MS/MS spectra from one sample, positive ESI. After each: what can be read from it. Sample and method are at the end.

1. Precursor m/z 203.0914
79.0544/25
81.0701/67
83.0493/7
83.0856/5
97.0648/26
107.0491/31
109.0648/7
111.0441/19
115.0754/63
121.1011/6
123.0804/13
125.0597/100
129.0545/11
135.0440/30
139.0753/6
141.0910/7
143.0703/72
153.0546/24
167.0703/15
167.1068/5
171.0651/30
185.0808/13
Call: Composition C9H15O5+; not identified further. (p = 1.00). RT 3.3 min.
Fragment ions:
m/z 79.0544 C6H7+ (loss of C3H8O5)
m/z 81.0701 C6H9+ (loss of C3H6O5)
m/z 83.0493 C5H7O+ (loss of C4H8O4)
m/z 83.0856 C6H11+ (loss of C3H4O5)
m/z 97.0648 C6H9O+ (loss of C3H6O4)
m/z 107.0491 C7H7O+ (loss of C2H8O4)
m/z 109.0648 C7H9O+ (loss of C2H6O4)
m/z 111.0441 C6H7O2+ (loss of C3H8O3)
m/z 115.0754 C6H11O2+ (loss of C3H4O3)
m/z 125.0597 C7H9O2+ (loss of C2H6O3)
m/z 129.0545 C6H9O3+ (loss of C3H6O2)
m/z 135.0440 C8H7O2+ (loss of CH8O3)
m/z 139.0753 C8H11O2+ (loss of CH2O2 + H2O)
m/z 141.0910 C8H13O2+ (loss of CH2O3)
m/z 143.0703 C7H11O3+ (loss of C2H4O2)
m/z 153.0546 C8H9O3+ (loss of CH6O2)
m/z 167.0703 C9H11O3+ (loss of 2 H2O)
m/z 171.0651 C8H11O4+ (loss of CH4O)
m/z 185.0808 C9H13O4+ (loss of H2O)

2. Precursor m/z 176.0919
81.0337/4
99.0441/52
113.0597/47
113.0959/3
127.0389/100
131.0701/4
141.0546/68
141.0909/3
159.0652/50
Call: Ion C7H14NO4+, likely [M+NH4]+ of C7H10O4; structure open. (p = 0.96). RT 3.3 min.
Fragment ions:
m/z 81.0337 C5H5O+ (loss of C2H9NO3)
m/z 99.0441 C5H7O2+ (loss of C2H7NO2)
m/z 113.0597 C6H9O2+ (loss of CH5NO2)
m/z 127.0389 C6H7O3+ (loss of CH7NO)
m/z 141.0546 C7H9O3+ (loss of H2O + NH3)
m/z 159.0652 C7H11O4+ (loss of NH3)

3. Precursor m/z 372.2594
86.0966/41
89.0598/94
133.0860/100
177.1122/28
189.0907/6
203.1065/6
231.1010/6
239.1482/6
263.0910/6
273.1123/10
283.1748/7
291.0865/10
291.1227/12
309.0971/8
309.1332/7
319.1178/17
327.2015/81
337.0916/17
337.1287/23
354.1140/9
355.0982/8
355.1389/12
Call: Composition C16H38NO8+; not identified further. Class: Organooxygen compounds. (p = 0.96). RT 3.3 min.
Fragment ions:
m/z 89.0598 C4H9O2+
m/z 177.1122 C8H17O4+ (loss of C8H21NO4)
m/z 189.0907 C12H13O2+ (loss of C4H25NO6)
m/z 203.1065 C13H15O2+ (loss of C3H23NO6)
m/z 239.1482 C10H23O6+ (loss of C6H15NO2)
m/z 283.1748 C12H27O7+ (loss of C4H11NO)
m/z 327.2015 C14H31O8+ (loss of C2H7N)

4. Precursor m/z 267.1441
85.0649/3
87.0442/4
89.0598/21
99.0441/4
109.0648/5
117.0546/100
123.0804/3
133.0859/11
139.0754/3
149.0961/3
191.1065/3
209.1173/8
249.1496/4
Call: Ion C11H23O7+, likely [M+H]+ of C11H22O7; structure open. (p = 0.99). RT 3.4 min.
Fragment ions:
m/z 89.0598 C4H9O2+ (loss of C7H14O5)
m/z 109.0648 C7H9O+ (loss of C4H14O6)
m/z 117.0546 C5H9O3+ (loss of C6H14O4)

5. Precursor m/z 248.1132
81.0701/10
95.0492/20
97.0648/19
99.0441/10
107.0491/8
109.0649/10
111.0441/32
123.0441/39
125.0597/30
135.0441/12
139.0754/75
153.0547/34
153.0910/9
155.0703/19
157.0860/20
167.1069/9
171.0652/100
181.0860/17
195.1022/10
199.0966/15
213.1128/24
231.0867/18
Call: Ion C10H18NO6+, likely [M+NH4]+ of C10H14O6; structure open. (p = 0.94). RT 3.4 min.
Fragment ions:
m/z 81.0701 C6H9+ (loss of C4H9NO6)
m/z 95.0492 C6H7O+ (loss of C4H11NO5)
m/z 97.0648 C6H9O+ (loss of C4H9NO5)
m/z 99.0441 C5H7O2+ (loss of C5H11NO4)
m/z 107.0491 C7H7O+ (loss of C3H11NO5)
m/z 109.0649 C7H9O+ (loss of C3H9NO5)
m/z 111.0441 C6H7O2+ (loss of C4H11NO4)
m/z 123.0441 C7H7O2+ (loss of C3H11NO4)
m/z 125.0597 C7H9O2+ (loss of C3H9NO4)
m/z 135.0441 C8H7O2+ (loss of C2H11NO4)
m/z 139.0754 C8H11O2+ (loss of C2H7NO4)
m/z 153.0547 C8H9O3+ (loss of C2H9NO3)
m/z 153.0910 C9H13O2+ (loss of CH5NO4)
m/z 155.0703 C8H11O3+ (loss of C2H7NO3)
m/z 157.0860 C8H13O3+ (loss of C2H5NO3)
m/z 171.0652 C8H11O4+ (loss of C2H7NO2)
m/z 231.0867 C10H15O6+ (loss of NH3)

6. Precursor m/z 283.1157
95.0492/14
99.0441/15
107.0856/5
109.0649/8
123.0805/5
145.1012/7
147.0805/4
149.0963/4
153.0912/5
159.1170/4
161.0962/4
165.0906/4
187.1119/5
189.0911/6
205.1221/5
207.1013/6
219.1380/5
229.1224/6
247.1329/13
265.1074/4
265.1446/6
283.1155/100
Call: Ion C12H20NaO6+, likely [M+Na]+ of C12H20O6; structure open. This ion alone may not settle the call. (p = 0.92). RT 3.5 min.
Fragment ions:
m/z 95.0492 C6H7O+ (loss of C6H13NaO5)
m/z 99.0441 C5H7O2+ (loss of C7H13NaO4)
m/z 107.0856 C8H11+ (loss of C4H9NaO6)
m/z 109.0649 C7H9O+ (loss of C5H11NaO5)
m/z 145.1012 C11H13+ (loss of CH7NaO6)
m/z 147.0805 C10H11O+ (loss of C2H9NaO5)
m/z 153.0912 C9H13O2+ (loss of C3H7NaO4)
m/z 161.0962 C11H13O+ (loss of CH7NaO5)
m/z 165.0906 C10H13O2+ (loss of C2H7NaO4)
m/z 189.0911 C12H13O2+ (loss of H7NaO4)
m/z 207.1013 C12H15O3+ (loss of H5NaO3)
m/z 283.1155 C12H20NaO6+ (precursor)

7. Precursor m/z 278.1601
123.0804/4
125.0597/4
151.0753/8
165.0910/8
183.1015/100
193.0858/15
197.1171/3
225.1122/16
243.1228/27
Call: Ion C12H24NO6+, likely [M+NH4]+ of C12H20O6; structure open. (p = 0.99). RT 3.5 min.
Fragment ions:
m/z 151.0753 C9H11O2+ (loss of C3H13NO4)
m/z 165.0910 C10H13O2+ (loss of C2H11NO4)
m/z 183.1015 C10H15O3+ (loss of C2H9NO3)
m/z 193.0858 C11H13O3+ (loss of CH11NO3)
m/z 225.1122 C12H17O4+ (loss of 2 H2O + NH3)
m/z 243.1228 C12H19O5+ (loss of H2O + NH3)

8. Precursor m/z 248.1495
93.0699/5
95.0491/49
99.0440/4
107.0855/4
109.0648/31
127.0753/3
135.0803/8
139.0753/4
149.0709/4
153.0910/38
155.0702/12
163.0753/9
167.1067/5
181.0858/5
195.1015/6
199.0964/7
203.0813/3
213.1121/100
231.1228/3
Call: Composition C11H22NO5+; not identified further. (p = 1.00). RT 3.6 min.
Fragment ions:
m/z 93.0699 C7H9+ (loss of C4H13NO5)
m/z 95.0491 C6H7O+ (loss of C5H15NO4)
m/z 109.0648 C7H9O+ (loss of C4H13NO4)
m/z 139.0753 C8H11O2+ (loss of C3H11NO3)
m/z 153.0910 C9H13O2+ (loss of C2H9NO3)
m/z 155.0702 C8H11O3+ (loss of C3H11NO2)
m/z 163.0753 C10H11O2+ (loss of CH11NO3)
m/z 167.1067 C10H15O2+ (loss of CH7NO3)
m/z 181.0858 C10H13O3+ (loss of CH9NO2)
m/z 195.1015 C11H15O3+ (loss of 2 H2O + NH3)
m/z 199.0964 C10H15O4+ (loss of CH7NO)
m/z 213.1121 C11H17O4+ (loss of H2O + NH3)

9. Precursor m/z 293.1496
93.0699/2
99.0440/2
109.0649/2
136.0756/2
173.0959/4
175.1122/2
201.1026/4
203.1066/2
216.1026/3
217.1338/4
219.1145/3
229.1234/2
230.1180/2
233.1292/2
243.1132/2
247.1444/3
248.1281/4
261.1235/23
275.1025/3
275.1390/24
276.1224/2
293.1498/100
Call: Composition C15H21N2O4+; not identified further. (p = 0.99). RT 3.6 min.
Chance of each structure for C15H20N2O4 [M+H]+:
Bripiodionen, CC(C)C1OC(=C2C(=O)C(CC(N)=O)N=C2O)C=CC1C (6%)
Epiderstatin, CC1CC(C)C(O)=NC1=CC(=O)CC1CC(=O)N=C(O)C1 (5%)
something else (89%)
Fragment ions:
m/z 93.0699 C7H9+
m/z 99.0440 C5H7O2+ (loss of C10H14N2O2)
m/z 109.0649 C7H9O+ (loss of C8H12N2O3)
m/z 136.0756 C8H10NO+ (loss of C7H11NO3)
m/z 173.0959 C12H13O+ (loss of C3H8N2O3)
m/z 175.1122 C12H15O+ (loss of C3H6N2O3)
m/z 201.1026 C12H13N2O+ (loss of C3H8O3)
m/z 203.1066 C13H15O2+ (loss of C2H6N2O2)
m/z 216.1026 C13H14NO2+ (loss of C2H7NO2)
m/z 217.1338 C13H17N2O+ (loss of C2H4O3)
m/z 230.1180 C14H16NO2+ (loss of CH5NO2)
m/z 233.1292 C13H17N2O2+ (loss of C2H4O2)
m/z 243.1132 C14H15N2O2+ (loss of CH6O2)
m/z 247.1444 C14H19N2O2+ (loss of CH2O2)
m/z 248.1281 C14H18NO3+ (loss of CH3NO)
m/z 261.1235 C14H17N2O3+ (loss of CH4O)
m/z 275.1390 C15H19N2O3+ (loss of H2O)
m/z 276.1224 C15H18NO4+ (loss of NH3)
m/z 293.1498 C15H21N2O4+ (precursor)

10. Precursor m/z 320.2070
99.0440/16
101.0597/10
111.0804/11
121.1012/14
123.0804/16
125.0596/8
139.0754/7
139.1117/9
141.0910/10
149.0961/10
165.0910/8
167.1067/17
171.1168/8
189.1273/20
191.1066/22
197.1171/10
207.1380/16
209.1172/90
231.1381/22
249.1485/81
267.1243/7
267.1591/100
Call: Ion C15H30NO6+, likely [M+NH4]+ of C15H26O6; structure open. (p = 0.93). RT 3.7 min.
Fragment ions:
m/z 99.0440 C5H7O2+
m/z 101.0597 C5H9O2+
m/z 111.0804 C7H11O+
m/z 125.0596 C7H9O2+ (loss of C8H21NO4)
m/z 139.0754 C8H11O2+ (loss of C7H19NO4)
m/z 139.1117 C9H15O+ (loss of C6H15NO5)
m/z 141.0910 C8H13O2+ (loss of C7H17NO4)
m/z 165.0910 C10H13O2+ (loss of C5H17NO4)
m/z 167.1067 C10H15O2+ (loss of C5H15NO4)
m/z 171.1168 C13H15+ (loss of C2H15NO6)
m/z 189.1273 C13H17O+ (loss of C2H13NO5)
m/z 191.1066 C12H15O2+ (loss of C3H15NO4)
m/z 207.1380 C13H19O2+ (loss of C2H11NO4)
m/z 209.1172 C12H17O3+ (loss of C3H13NO3)
m/z 231.1381 C15H19O2+ (loss of H11NO4)
m/z 249.1485 C15H21O3+ (loss of H9NO3)
m/z 267.1591 C15H23O4+ (loss of 2 H2O + NH3)

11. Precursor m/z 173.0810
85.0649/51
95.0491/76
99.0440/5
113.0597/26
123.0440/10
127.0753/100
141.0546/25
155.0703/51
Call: Composition C8H13O4+; not identified further. (p = 1.00). RT 3.7 min.
Fragment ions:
m/z 85.0649 C5H9O+ (loss of C3H4O3)
m/z 95.0491 C6H7O+ (loss of C2H6O3)
m/z 99.0440 C5H7O2+ (loss of C3H6O2)
m/z 113.0597 C6H9O2+ (loss of C2H4O2)
m/z 123.0440 C7H7O2+ (loss of CH6O2)
m/z 127.0753 C7H11O2+ (loss of CH2O2)
m/z 141.0546 C7H9O3+ (loss of CH4O)
m/z 155.0703 C8H11O3+ (loss of H2O)

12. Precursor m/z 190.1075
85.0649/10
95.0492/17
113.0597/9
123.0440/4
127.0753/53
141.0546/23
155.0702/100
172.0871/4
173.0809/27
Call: Ion C8H16NO4+, likely [M+NH4]+ of C8H12O4; structure open. (p = 0.94). RT 3.7 min.
Chance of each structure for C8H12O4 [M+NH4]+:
methyl 5,5-dimethyl-2-oxooxolane-3-carboxylate, COC(=O)C1CC(C)(C)OC1=O (13%)
methyl (2R,3R)-2,3-dimethyl-5-oxooxolane-2-carboxylate, COC(=O)C1(C)OC(=O)CC1C (3%)
something else (84%)
Fragment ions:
m/z 85.0649 C5H9O+ (loss of C3H7NO3)
m/z 95.0492 C6H7O+ (loss of C2H9NO3)
m/z 113.0597 C6H9O2+ (loss of C2H7NO2)
m/z 123.0440 C7H7O2+ (loss of CH9NO2)
m/z 127.0753 C7H11O2+ (loss of CH5NO2)
m/z 141.0546 C7H9O3+ (loss of CH7NO)
m/z 155.0702 C8H11O3+ (loss of H2O + NH3)
m/z 173.0809 C8H13O4+ (loss of NH3)

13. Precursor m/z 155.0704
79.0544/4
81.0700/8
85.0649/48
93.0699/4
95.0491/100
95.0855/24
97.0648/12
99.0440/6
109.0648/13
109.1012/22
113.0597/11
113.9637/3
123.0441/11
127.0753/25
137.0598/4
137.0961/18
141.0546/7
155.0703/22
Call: Composition C8H11O3+; not identified further. (p = 1.00) Co-elutes with scan 11, which gives this ion as a fragment: possibly formed in the source. RT 3.7 min.
Fragment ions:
m/z 81.0700 C6H9+ (loss of C2H2O3)
m/z 85.0649 C5H9O+ (loss of C3H2O2)
m/z 95.0491 C6H7O+ (loss of C2H4O2)
m/z 97.0648 C6H9O+ (loss of C2H2O2)
m/z 99.0440 C5H7O2+ (loss of C3H4O)
m/z 109.0648 C7H9O+ (loss of CH2O2)
m/z 113.0597 C6H9O2+ (loss of C2H2O)
m/z 123.0441 C7H7O2+ (loss of CH4O)
m/z 127.0753 C7H11O2+ (loss of CO)
m/z 137.0598 C8H9O2+ (loss of H2O)
m/z 141.0546 C7H9O3+ (loss of CH2)
m/z 155.0703 C8H11O3+ (precursor)

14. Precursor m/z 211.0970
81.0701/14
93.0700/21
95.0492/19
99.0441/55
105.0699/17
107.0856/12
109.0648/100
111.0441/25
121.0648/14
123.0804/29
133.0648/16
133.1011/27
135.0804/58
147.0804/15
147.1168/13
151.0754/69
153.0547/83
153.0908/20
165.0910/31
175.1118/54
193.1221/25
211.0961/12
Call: Composition C11H15O4+; not identified further. (p = 1.00). RT 3.7 min.
Fragment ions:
m/z 81.0701 C6H9+ (loss of C5H6O4)
m/z 93.0700 C7H9+ (loss of C4H6O4)
m/z 95.0492 C6H7O+ (loss of C5H8O3)
m/z 99.0441 C5H7O2+ (loss of C6H8O2)
m/z 105.0699 C8H9+ (loss of C3H6O4)
m/z 107.0856 C8H11+ (loss of C3H4O4)
m/z 109.0648 C7H9O+ (loss of C4H6O3)
m/z 111.0441 C6H7O2+ (loss of C5H8O2)
m/z 121.0648 C8H9O+ (loss of C3H6O3)
m/z 133.0648 C9H9O+ (loss of C2H6O3)
m/z 147.0804 C10H11O+ (loss of CH2O2 + H2O)
m/z 151.0754 C9H11O2+ (loss of C2H4O2)
m/z 153.0547 C8H9O3+ (loss of C3H6O)
m/z 153.0908 C9H13O2+ (loss of C2H2O2)
m/z 165.0910 C10H13O2+ (loss of CH2O2)
m/z 211.0961 C11H15O4+ (precursor)

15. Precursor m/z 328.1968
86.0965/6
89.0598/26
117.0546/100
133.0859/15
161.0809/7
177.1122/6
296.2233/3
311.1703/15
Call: Composition C13H30NO8+; not identified further. Class: Carboxylic acids and derivatives. (p = 1.00). RT 3.8 min.
Fragment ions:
m/z 89.0598 C4H9O2+
m/z 117.0546 C5H9O3+
m/z 161.0809 C7H13O4+ (loss of C6H17NO4)
m/z 177.1122 C8H17O4+ (loss of C5H13NO4)
m/z 311.1703 C13H27O8+ (loss of NH3)

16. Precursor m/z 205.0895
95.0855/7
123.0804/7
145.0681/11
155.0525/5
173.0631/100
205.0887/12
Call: Composition C9H17O3S+; not identified further. (p = 0.99). RT 3.8 min.
Fragment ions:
m/z 95.0855 C7H11+ (loss of C2H6O3S)
m/z 145.0681 C7H13OS+ (loss of C2H4O2)
m/z 155.0525 C8H11OS+ (loss of CH6O2)
m/z 173.0631 C8H13O2S+ (loss of CH4O)
m/z 205.0887 C9H17O3S+ (precursor)

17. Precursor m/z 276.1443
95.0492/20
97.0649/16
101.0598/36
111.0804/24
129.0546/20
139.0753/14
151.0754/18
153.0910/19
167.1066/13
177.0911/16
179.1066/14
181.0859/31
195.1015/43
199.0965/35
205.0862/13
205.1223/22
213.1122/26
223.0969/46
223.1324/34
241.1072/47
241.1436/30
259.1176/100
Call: Composition C12H22NO6+; not identified further. (p = 1.00). RT 3.8 min.
Fragment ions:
m/z 95.0492 C6H7O+ (loss of C6H15NO5)
m/z 97.0649 C6H9O+ (loss of C6H13NO5)
m/z 101.0598 C5H9O2+ (loss of C7H13NO4)
m/z 111.0804 C7H11O+ (loss of C5H11NO5)
m/z 129.0546 C6H9O3+ (loss of C6H13NO3)
m/z 139.0753 C8H11O2+ (loss of C4H11NO4)
m/z 151.0754 C9H11O2+ (loss of C3H11NO4)
m/z 153.0910 C9H13O2+ (loss of C3H9NO4)
m/z 167.1066 C10H15O2+ (loss of C2H7NO4)
m/z 177.0911 C11H13O2+ (loss of CH9NO4)
m/z 179.1066 C11H15O2+ (loss of CH7NO4)
m/z 181.0859 C10H13O3+ (loss of C2H9NO3)
m/z 195.1015 C11H15O3+ (loss of CH7NO3)
m/z 199.0965 C10H15O4+ (loss of C2H7NO2)
m/z 205.0862 C12H13O3+ (loss of H9NO3)
m/z 213.1122 C11H17O4+ (loss of CH5NO2)
m/z 223.0969 C12H15O4+ (loss of 2 H2O + NH3)
m/z 241.1072 C12H17O5+ (loss of H2O + NH3)
m/z 259.1176 C12H19O6+ (loss of NH3)

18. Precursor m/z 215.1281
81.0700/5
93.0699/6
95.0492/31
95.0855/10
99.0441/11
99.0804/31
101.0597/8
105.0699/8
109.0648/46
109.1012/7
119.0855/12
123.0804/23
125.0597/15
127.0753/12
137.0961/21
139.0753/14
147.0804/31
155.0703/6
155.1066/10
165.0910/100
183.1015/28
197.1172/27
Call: Composition C11H19O4+; not identified further. (p = 1.00). RT 3.9 min.
Fragment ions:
m/z 81.0700 C6H9+ (loss of C5H10O4)
m/z 93.0699 C7H9+ (loss of C4H10O4)
m/z 95.0492 C6H7O+ (loss of C5H12O3)
m/z 95.0855 C7H11+ (loss of C4H8O4)
m/z 99.0441 C5H7O2+ (loss of C6H12O2)
m/z 99.0804 C6H11O+ (loss of C5H8O3)
m/z 101.0597 C5H9O2+ (loss of C6H10O2)
m/z 105.0699 C8H9+ (loss of C3H10O4)
m/z 109.0648 C7H9O+ (loss of C4H10O3)
m/z 109.1012 C8H13+ (loss of C3H6O4)
m/z 119.0855 C9H11+ (loss of C2H8O4)
m/z 125.0597 C7H9O2+ (loss of C4H10O2)
m/z 127.0753 C7H11O2+ (loss of C4H8O2)
m/z 137.0961 C9H13O+ (loss of C2H6O3)
m/z 139.0753 C8H11O2+ (loss of C3H8O2)
m/z 147.0804 C10H11O+ (loss of CH8O3)
m/z 155.0703 C8H11O3+ (loss of C3H8O)
m/z 155.1066 C9H15O2+ (loss of C2H4O2)
m/z 165.0910 C10H13O2+ (loss of CH6O2)
m/z 183.1015 C10H15O3+ (loss of CH4O)
m/z 197.1172 C11H17O3+ (loss of H2O)

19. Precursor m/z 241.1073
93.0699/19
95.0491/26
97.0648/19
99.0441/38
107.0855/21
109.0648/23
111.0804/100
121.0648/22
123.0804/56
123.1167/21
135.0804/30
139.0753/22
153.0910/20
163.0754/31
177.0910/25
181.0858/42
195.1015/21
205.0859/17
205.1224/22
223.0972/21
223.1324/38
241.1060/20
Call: Ion C12H17O5+, likely [M+H]+ of C12H16O5; structure open. (p = 0.79). RT 3.9 min.
Fragment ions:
m/z 93.0699 C7H9+ (loss of C5H8O5)
m/z 95.0491 C6H7O+ (loss of C6H10O4)
m/z 97.0648 C6H9O+ (loss of C6H8O4)
m/z 99.0441 C5H7O2+ (loss of C7H10O3)
m/z 107.0855 C8H11+ (loss of C4H6O5)
m/z 109.0648 C7H9O+ (loss of C5H8O4)
m/z 111.0804 C7H11O+ (loss of C5H6O4)
m/z 121.0648 C8H9O+ (loss of C4H8O4)
m/z 123.1167 C9H15+ (loss of C3H2O5)
m/z 139.0753 C8H11O2+ (loss of C4H6O3)
m/z 153.0910 C9H13O2+ (loss of C3H4O3)
m/z 163.0754 C10H11O2+ (loss of C2H6O3)
m/z 177.0910 C11H13O2+ (loss of CH2O2 + H2O)
m/z 181.0858 C10H13O3+ (loss of C2H4O2)
m/z 195.1015 C11H15O3+ (loss of CH2O2)
m/z 205.0859 C12H13O3+ (loss of 2 H2O)
m/z 223.0972 C12H15O4+ (loss of H2O)
m/z 241.1060 C12H17O5+ (precursor)

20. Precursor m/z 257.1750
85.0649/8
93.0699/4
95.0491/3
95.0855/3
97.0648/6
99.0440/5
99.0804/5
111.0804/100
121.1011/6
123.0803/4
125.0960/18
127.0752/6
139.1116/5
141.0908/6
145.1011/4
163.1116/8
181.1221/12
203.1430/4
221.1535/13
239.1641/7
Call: Composition C14H25O4+; not identified further. (p = 0.99). RT 4.0 min.
Fragment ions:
m/z 85.0649 C5H9O+ (loss of C9H16O3)
m/z 93.0699 C7H9+ (loss of C7H16O4)
m/z 97.0648 C6H9O+ (loss of C8H16O3)
m/z 99.0440 C5H7O2+ (loss of C9H18O2)
m/z 99.0804 C6H11O+ (loss of C8H14O3)
m/z 111.0804 C7H11O+ (loss of C7H14O3)
m/z 125.0960 C8H13O+ (loss of C6H12O3)
m/z 127.0752 C7H11O2+ (loss of C7H14O2)
m/z 139.1116 C9H15O+ (loss of C5H10O3)
m/z 141.0908 C8H13O2+ (loss of C6H12O2)
m/z 145.1011 C11H13+ (loss of C3H12O4)
m/z 163.1116 C11H15O+ (loss of C3H10O3)
m/z 181.1221 C11H17O2+ (loss of C3H8O2)
m/z 221.1535 C14H21O2+ (loss of 2 H2O)
m/z 239.1641 C14H23O3+ (loss of H2O)

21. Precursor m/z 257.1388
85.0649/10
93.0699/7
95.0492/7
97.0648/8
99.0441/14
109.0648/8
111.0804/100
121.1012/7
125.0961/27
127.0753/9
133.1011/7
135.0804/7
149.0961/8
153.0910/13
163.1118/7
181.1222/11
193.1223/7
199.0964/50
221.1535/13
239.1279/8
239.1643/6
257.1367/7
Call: Composition C13H21O5+; not identified further. This ion alone may not settle the call. (p = 0.98). RT 4.0 min.
Fragment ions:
m/z 85.0649 C5H9O+ (loss of C8H12O4)
m/z 93.0699 C7H9+ (loss of C6H12O5)
m/z 95.0492 C6H7O+ (loss of C7H14O4)
m/z 97.0648 C6H9O+ (loss of C7H12O4)
m/z 99.0441 C5H7O2+ (loss of C8H14O3)
m/z 109.0648 C7H9O+ (loss of C6H12O4)
m/z 111.0804 C7H11O+ (loss of C6H10O4)
m/z 125.0961 C8H13O+ (loss of C5H8O4)
m/z 127.0753 C7H11O2+ (loss of C6H10O3)
m/z 153.0910 C9H13O2+ (loss of C4H8O3)
m/z 163.1118 C11H15O+ (loss of C2H6O4)
m/z 181.1222 C11H17O2+ (loss of C2H4O3)
m/z 193.1223 C12H17O2+ (loss of CH2O2 + H2O)
m/z 199.0964 C10H15O4+ (loss of C3H6O)
m/z 239.1279 C13H19O4+ (loss of H2O)
m/z 257.1367 C13H21O5+ (precursor)

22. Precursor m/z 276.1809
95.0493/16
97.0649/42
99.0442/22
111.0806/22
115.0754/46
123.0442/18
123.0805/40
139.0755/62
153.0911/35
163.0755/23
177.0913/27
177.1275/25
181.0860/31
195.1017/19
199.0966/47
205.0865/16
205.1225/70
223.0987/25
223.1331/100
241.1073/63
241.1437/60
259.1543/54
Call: Ion C13H26NO5+, likely [M+NH4]+ of C13H22O5; structure open. (p = 0.97). RT 4.0 min.
Fragment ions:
m/z 95.0493 C6H7O+ (loss of C7H19NO4)
m/z 97.0649 C6H9O+ (loss of C7H17NO4)
m/z 99.0442 C5H7O2+ (loss of C8H19NO3)
m/z 111.0806 C7H11O+ (loss of C6H15NO4)
m/z 115.0754 C6H11O2+ (loss of C7H15NO3)
m/z 123.0442 C7H7O2+ (loss of C6H19NO3)
m/z 139.0755 C8H11O2+ (loss of C5H15NO3)
m/z 163.0755 C10H11O2+ (loss of C3H15NO3)
m/z 177.0913 C11H13O2+ (loss of C2H13NO3)
m/z 177.1275 C12H17O+ (loss of CH9NO4)
m/z 181.0860 C10H13O3+ (loss of C3H13NO2)
m/z 195.1017 C11H15O3+ (loss of C2H11NO2)
m/z 199.0966 C10H15O4+ (loss of C3H11NO)
m/z 205.1225 C13H17O2+ (loss of H9NO3)
m/z 223.1331 C13H19O3+ (loss of 2 H2O + NH3)
m/z 241.1437 C13H21O4+ (loss of H2O + NH3)
m/z 259.1543 C13H23O5+ (loss of NH3)

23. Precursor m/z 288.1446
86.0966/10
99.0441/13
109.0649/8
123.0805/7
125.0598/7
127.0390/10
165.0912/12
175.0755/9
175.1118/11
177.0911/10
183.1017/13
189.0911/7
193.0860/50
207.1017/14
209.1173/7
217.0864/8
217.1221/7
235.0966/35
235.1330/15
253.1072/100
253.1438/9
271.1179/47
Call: Composition C13H22NO6+; not identified further. (p = 1.00). RT 4.1 min.
Fragment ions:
m/z 99.0441 C5H7O2+ (loss of C8H15NO4)
m/z 109.0649 C7H9O+ (loss of C6H13NO5)
m/z 125.0598 C7H9O2+ (loss of C6H13NO4)
m/z 127.0390 C6H7O3+ (loss of C7H15NO3)
m/z 165.0912 C10H13O2+ (loss of C3H9NO4)
m/z 175.0755 C11H11O2+ (loss of C2H11NO4)
m/z 175.1118 C12H15O+ (loss of CH7NO5)
m/z 177.0911 C11H13O2+ (loss of C2H9NO4)
m/z 183.1017 C10H15O3+ (loss of C3H7NO3)
m/z 189.0911 C12H13O2+ (loss of CH9NO4)
m/z 193.0860 C11H13O3+ (loss of C2H9NO3)
m/z 207.1017 C12H15O3+ (loss of CH7NO3)
m/z 209.1173 C12H17O3+ (loss of CH5NO3)
m/z 217.0864 C13H13O3+ (loss of H9NO3)
m/z 235.0966 C13H15O4+ (loss of 2 H2O + NH3)
m/z 253.1072 C13H17O5+ (loss of H2O + NH3)
m/z 271.1179 C13H19O6+ (loss of NH3)

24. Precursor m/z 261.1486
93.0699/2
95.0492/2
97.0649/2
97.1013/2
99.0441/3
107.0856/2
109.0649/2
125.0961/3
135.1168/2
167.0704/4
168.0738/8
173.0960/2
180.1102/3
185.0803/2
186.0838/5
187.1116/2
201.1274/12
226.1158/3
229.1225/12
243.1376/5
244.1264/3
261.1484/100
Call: Composition C16H21O3+; not identified further. (p = 0.98). RT 4.1 min.
Fragment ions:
m/z 93.0699 C7H9+ (loss of C9H12O3)
m/z 95.0492 C6H7O+ (loss of C10H14O2)
m/z 97.0649 C6H9O+ (loss of C10H12O2)
m/z 97.1013 C7H13+ (loss of C9H8O3)
m/z 99.0441 C5H7O2+ (loss of C11H14O)
m/z 107.0856 C8H11+ (loss of C8H10O3)
m/z 109.0649 C7H9O+ (loss of C9H12O2)
m/z 125.0961 C8H13O+ (loss of C8H8O2)
m/z 135.1168 C10H15+ (loss of C6H6O3)
m/z 167.0704 C9H11O3+ (loss of C7H10)
m/z 173.0960 C12H13O+ (loss of C4H8O2)
m/z 187.1116 C13H15O+ (loss of C3H6O2)
m/z 201.1274 C14H17O+ (loss of C2H4O2)
m/z 229.1225 C15H17O2+ (loss of CH4O)
m/z 243.1376 C16H19O2+ (loss of H2O)
m/z 261.1484 C16H21O3+ (precursor)

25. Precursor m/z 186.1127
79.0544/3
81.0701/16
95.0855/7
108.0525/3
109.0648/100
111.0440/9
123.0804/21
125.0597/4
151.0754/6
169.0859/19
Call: Composition C9H16NO3+; not identified further. (p = 1.00). RT 4.2 min.
Fragment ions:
m/z 81.0701 C6H9+ (loss of C3H7NO3)
m/z 95.0855 C7H11+ (loss of C2H5NO3)
m/z 109.0648 C7H9O+ (loss of C2H7NO2)
m/z 111.0440 C6H7O2+ (loss of C3H9NO)
m/z 125.0597 C7H9O2+ (loss of C2H7NO)
m/z 151.0754 C9H11O2+ (loss of H2O + NH3)
m/z 169.0859 C9H13O3+ (loss of NH3)

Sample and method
Source given for the study: environmental samples
Mass spectrometer: Q Exactive
Preparation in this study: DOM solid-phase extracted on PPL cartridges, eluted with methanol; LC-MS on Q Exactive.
Sample: extract: PPL solid-phase extraction, methanol; material: seawater dissolved organic matter (PPL extract); setting: water depth 2 m
Dataset: DOM - Patagonia Fjord
Accession: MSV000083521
